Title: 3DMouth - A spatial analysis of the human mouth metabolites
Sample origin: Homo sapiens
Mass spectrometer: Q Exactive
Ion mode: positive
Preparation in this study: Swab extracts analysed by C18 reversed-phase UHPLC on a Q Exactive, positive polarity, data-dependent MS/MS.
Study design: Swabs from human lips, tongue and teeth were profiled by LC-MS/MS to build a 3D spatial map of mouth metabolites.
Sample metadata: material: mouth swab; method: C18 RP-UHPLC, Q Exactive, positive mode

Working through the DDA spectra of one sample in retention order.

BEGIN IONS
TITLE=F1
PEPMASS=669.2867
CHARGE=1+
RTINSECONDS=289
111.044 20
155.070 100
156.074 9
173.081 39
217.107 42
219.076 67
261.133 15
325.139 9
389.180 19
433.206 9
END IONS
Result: Unassigned.

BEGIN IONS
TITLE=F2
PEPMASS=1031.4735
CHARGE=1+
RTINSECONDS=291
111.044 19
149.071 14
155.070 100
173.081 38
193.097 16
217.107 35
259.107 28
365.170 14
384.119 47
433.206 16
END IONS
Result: Unassigned.

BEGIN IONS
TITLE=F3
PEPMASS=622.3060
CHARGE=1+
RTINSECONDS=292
83.050 6 C5H7O+
111.044 16 C6H7O2+
127.075 7 C7H11O2+
155.070 100
156.073 9
173.081 43
217.107 50 C10H17O5+
218.110 6
605.280 45 C28H45O14+ (NH3 lost)
606.283 18
END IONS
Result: C28H48NO14+; most likely C28H44O14 as [M+NH4]+. No structure assigned.
